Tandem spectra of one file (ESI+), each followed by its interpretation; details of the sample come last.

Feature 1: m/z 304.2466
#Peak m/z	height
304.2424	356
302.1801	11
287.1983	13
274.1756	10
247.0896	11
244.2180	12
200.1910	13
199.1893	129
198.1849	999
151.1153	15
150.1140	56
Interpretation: Likely formula C16H33NO4 ([M+H]+, ion C16H34NO4+). Eluted at 4.6 min.
Ranked candidates for C16H33NO4 [M+H]+: CCCCCCCCCC(=O)NCCOCCOCCO (in silico): 0.23 | something else: 0.77

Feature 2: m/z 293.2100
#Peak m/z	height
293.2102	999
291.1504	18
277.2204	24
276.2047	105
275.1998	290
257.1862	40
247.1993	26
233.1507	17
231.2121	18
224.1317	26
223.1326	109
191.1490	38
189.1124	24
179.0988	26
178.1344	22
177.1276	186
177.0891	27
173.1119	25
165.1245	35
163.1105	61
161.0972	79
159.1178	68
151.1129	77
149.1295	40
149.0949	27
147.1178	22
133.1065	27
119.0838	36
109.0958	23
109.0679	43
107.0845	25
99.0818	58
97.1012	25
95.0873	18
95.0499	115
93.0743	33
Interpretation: The ion is C18H29O3+. Eluted at 4.8 min.

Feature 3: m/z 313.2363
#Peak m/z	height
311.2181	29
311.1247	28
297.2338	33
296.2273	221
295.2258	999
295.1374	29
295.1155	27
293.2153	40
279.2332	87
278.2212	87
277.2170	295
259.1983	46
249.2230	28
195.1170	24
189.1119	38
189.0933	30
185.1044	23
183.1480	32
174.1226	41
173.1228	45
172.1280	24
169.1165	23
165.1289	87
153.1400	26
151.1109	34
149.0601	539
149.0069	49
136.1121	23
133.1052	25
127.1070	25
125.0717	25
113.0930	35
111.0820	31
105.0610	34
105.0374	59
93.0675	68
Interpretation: Likely formula C18H32O4 ([M+H]+, ion C18H33O4+). Eluted at 5.2 min.

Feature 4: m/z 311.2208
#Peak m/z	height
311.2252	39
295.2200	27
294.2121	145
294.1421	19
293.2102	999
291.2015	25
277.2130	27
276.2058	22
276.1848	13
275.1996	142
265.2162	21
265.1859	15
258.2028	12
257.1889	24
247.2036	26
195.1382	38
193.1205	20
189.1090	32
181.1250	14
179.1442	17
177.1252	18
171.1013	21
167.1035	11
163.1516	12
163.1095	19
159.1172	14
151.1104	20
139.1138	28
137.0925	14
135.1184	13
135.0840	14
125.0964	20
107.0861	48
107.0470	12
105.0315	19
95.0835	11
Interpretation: Likely formula C18H30O4 ([M+H]+, ion C18H31O4+). Eluted at 5.5 min.

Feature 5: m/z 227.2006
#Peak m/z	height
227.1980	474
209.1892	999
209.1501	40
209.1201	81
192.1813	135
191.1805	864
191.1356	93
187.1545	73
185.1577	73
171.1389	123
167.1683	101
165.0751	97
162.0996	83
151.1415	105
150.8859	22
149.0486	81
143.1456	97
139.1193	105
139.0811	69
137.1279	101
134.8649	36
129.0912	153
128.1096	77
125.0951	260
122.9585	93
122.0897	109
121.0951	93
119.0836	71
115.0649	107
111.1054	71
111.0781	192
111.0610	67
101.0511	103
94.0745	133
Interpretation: Likely formula C14H26O2 ([M+H]+, ion C14H27O2+). Eluted at 6.5 min.
Ranked candidates for C14H26O2 [M+H]+: delta-Tetradecalactone, CCCCCCCCCC1CCCC(=O)O1: 0.24 | gamma-Tetradecalactone, CCCCCCCCCCC1CCC(=O)O1: 0.13 | 5-(5-methylnonyl)oxolan-2-one, CCCCC(C)CCCCC1CCC(=O)O1: 0.08 | 5-[(3R,6S)-3,6-dimethyloctyl]oxolan-2-one, CCC(C)CCC(C)CCC1CCC(=O)O1: 0.06 | something else: 0.49

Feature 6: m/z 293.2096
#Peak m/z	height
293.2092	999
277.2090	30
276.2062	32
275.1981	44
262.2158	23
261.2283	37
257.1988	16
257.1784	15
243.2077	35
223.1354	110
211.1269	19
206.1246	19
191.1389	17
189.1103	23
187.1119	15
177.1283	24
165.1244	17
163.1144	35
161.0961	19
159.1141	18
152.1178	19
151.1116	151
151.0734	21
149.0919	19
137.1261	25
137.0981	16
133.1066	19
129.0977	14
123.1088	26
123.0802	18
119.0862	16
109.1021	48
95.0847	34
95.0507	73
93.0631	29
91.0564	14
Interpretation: The ion is C18H29O3+. Eluted at 6.8 min.

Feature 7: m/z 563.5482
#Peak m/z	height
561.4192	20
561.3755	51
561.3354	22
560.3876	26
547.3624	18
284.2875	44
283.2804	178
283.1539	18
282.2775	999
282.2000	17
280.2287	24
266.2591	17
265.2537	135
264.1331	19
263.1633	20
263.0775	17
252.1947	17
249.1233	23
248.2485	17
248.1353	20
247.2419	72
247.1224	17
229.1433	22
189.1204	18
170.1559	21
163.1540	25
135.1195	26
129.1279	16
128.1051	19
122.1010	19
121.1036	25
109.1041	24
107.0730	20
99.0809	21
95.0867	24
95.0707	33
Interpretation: The ion is C36H71N2O2+. Eluted at 7.3 min.

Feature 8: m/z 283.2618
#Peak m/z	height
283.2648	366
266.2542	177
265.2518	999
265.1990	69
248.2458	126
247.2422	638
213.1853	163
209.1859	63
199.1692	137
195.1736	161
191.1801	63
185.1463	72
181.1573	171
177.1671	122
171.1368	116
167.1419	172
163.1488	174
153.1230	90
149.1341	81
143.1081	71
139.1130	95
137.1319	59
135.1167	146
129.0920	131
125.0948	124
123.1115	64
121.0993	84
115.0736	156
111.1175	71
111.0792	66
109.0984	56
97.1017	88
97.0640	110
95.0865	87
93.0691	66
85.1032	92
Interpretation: The ion is C18H35O2+. Eluted at 7.8 min.

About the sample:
Sample origin: Homo sapiens
MS platform: maXis
Preparation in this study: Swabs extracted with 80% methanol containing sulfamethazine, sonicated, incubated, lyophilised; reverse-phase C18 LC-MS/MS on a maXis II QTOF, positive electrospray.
Treatment: decomposition of donor body outdoors
Method: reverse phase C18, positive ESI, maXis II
Material: skin swab
Clinical group: deceased
Extract: 80% methanol
Title: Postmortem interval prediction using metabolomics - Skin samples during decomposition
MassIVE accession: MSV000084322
